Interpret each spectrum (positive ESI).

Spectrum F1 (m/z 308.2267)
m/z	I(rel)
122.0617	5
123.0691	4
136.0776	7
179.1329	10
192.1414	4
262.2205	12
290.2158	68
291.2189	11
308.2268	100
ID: Likely formula C18H29NO3 ([M+H]+, ion C18H30NO3+). Confidence 1.00. Eluted at 4.3 min.

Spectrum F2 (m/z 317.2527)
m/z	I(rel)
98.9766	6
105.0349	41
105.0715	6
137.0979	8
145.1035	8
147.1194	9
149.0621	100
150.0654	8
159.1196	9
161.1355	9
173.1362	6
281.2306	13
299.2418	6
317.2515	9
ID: Composition C21H33O2+; not identified further. Confidence 0.97. Eluted at 4.6 min.

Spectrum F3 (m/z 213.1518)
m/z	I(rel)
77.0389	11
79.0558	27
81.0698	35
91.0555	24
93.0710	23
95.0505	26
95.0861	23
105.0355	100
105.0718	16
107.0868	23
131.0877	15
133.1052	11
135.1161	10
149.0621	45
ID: Main product ions: 105.0355 C7H5O+, 81.0698 C6H9+. Composition C12H21O3+; not identified further. Confidence 0.99. Eluted at 4.7 min.

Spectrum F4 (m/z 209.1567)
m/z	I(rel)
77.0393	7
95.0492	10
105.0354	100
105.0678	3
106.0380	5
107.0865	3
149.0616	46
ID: Composition C13H21O2+; not identified further. Confidence 0.99. Eluted at 4.7 min.

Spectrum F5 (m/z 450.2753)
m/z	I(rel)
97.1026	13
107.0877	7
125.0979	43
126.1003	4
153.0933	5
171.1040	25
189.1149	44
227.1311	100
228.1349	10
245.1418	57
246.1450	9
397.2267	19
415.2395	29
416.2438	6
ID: Fragments: 397.2267 C21H33O7+, 171.1040 C9H15O3+, 153.0933 C9H13O2+, 125.0979 C8H13O+, 107.0877 C8H11+, 97.1026 C7H13+. Composition C21H40NO9+; not identified further. Confidence 1.00. Eluted at 4.9 min.

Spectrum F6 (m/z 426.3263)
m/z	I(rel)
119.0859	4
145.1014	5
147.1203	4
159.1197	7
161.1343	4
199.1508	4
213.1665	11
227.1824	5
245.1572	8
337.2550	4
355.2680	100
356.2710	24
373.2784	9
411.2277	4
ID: cholic acid, CC(CCC(=O)O)C1CCC2C3C(O)CC4CC(O)CCC4(C)C3CC(O)C12C or a close isomer (C24H40O5, [M+NH4]+). Confidence 0.97. Eluted at 5.3 min.
Chance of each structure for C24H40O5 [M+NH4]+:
cholic acid, CC(CCC(=O)O)C1CCC2C3C(O)CC4CC(O)CCC4(C)C3CC(O)C12C (0.45)
Muricholic acid, CC(CCC(=O)O)C1CCC2C3C(O)C(O)C4CC(O)CCC4(C)C3CCC12C (0.10)
CC(CCC(=O)O)C1C(O)CC2C3C(O)CC4CCCCC4(C)C3CC(O)C21C (0.07)
CC(CCC(=O)O)C1CC(O)C2C3CCC4CC(O)CCC4(C)C3C(O)CC12C (0.05)
1,3,12-Trihydroxycholan-24-oic acid, CC(CCC(=O)O)C1CCC2C3CCC4CC(O)CC(O)C4(C)C3CC(O)C12C (0.04)
none of these (0.29)

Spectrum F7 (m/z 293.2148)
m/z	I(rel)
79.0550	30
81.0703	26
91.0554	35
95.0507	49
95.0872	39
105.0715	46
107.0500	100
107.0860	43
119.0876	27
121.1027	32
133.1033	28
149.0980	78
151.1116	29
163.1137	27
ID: Fragment formulas: 149.0980 C10H13O+, 107.0500 C7H7O+, 105.0715 C8H9+, 95.0507 C6H7O+. Composition C18H29O3+; not identified further. Confidence 1.00. Eluted at 5.4 min.

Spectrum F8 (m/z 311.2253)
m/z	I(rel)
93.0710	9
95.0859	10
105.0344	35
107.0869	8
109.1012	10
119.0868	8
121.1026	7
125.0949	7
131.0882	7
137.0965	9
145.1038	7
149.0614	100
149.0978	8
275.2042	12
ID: Composition C18H31O4+; not identified further. Confidence 0.99. Eluted at 5.5 min.

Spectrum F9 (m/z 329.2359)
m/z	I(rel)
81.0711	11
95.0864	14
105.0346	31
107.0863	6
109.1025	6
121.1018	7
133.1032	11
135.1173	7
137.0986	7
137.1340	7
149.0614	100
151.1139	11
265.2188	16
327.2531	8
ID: Composition C18H33O5+; not identified further. Another ion of the same compound would help confirm this. Confidence 0.93. Eluted at 5.6 min.

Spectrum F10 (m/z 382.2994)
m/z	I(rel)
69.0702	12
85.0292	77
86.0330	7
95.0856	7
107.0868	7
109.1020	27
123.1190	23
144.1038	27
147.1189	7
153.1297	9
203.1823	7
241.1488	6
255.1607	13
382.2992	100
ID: Fragments are those of a acylcarnitine. Mass fits CAR 15:2, C22H39NO4, as [M+H]+. Eluted at 5.7 min.

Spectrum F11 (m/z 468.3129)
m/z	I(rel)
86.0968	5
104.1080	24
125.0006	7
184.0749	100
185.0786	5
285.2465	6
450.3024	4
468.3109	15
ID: Level 3: LPC 14:0 | C22H46NO7P | [M+H]+. Branching and the place of the chain on the backbone are not determined. Eluted at 5.9 min.

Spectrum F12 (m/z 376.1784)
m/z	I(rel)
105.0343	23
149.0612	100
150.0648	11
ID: Main product ions: 149.0612 C9H9O2+, 105.0343 C7H5O+. [M+NH4]+ of C20H22O6: Triethylene glycol dibenzoate, O=C(OCCOCCOCCOC(=O)c1ccccc1)c1ccccc1. Confidence 0.97. Eluted at 6.1 min.
Chance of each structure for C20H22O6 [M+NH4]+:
Triethylene glycol dibenzoate, O=C(OCCOCCOCCOC(=O)c1ccccc1)c1ccccc1 (0.97)
none of these (0.03)

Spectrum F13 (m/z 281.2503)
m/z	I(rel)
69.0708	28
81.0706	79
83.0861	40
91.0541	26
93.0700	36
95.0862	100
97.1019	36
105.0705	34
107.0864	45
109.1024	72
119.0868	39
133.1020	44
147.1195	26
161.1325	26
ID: Composition C18H33O2+; not identified further. Confidence 1.00. Eluted at 6.1 min.

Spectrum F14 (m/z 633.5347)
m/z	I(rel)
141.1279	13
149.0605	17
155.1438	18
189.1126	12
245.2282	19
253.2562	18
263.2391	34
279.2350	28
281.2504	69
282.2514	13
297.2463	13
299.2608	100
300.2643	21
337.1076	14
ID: Composition C36H73O8+; not identified further. Confidence 0.99. Eluted at 6.2 min.

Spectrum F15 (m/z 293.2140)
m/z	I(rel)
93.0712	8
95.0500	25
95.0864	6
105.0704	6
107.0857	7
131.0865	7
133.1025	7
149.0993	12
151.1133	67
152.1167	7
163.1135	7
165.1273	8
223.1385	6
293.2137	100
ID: Composition C18H29O3+; not identified further. Confidence 1.00. Eluted at 6.3 min.

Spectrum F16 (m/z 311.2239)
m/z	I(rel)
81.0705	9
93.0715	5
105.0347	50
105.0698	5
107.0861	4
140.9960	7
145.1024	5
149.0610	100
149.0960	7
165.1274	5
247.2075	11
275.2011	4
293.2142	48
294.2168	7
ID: Composition C18H31O4+; not identified further. Confidence 0.90. Eluted at 6.3 min.

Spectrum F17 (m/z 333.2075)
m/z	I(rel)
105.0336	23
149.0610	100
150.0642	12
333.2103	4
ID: Composition C18H30NaO4+; not identified further. Another ion of the same compound would help confirm this. Confidence 0.95. Eluted at 6.3 min.

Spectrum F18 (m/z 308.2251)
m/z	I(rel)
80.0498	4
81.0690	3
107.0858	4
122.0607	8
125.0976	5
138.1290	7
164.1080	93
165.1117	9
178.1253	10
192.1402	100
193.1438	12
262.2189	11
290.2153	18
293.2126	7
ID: Composition C18H30NO3+; not identified further. Confidence 1.00. Eluted at 6.3 min.

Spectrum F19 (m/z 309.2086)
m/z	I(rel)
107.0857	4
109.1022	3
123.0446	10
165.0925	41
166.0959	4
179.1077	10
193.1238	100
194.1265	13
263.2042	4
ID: Assigned ions: 193.1238 C12H17O2+, 179.1077 C11H15O2+, 165.0925 C10H13O2+, 123.0446 C7H7O2+. Tentative composition C18H29O4+. Confidence 0.88. Eluted at 6.4 min.

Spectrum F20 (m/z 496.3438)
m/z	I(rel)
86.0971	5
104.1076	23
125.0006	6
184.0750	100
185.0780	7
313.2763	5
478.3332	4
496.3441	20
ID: Lipid: LPC 16:0 (C24H50NO7P, [M+H]+). Eluted at 6.5 min.

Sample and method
Organism: Homo sapiens
MS platform: maXis
Preparation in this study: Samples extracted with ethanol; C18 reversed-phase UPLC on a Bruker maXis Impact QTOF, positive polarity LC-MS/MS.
Material: feces
Method: C18 RP-UPLC maXis Impact positive mode
Clinical group: healthy late preterm infant
MassIVE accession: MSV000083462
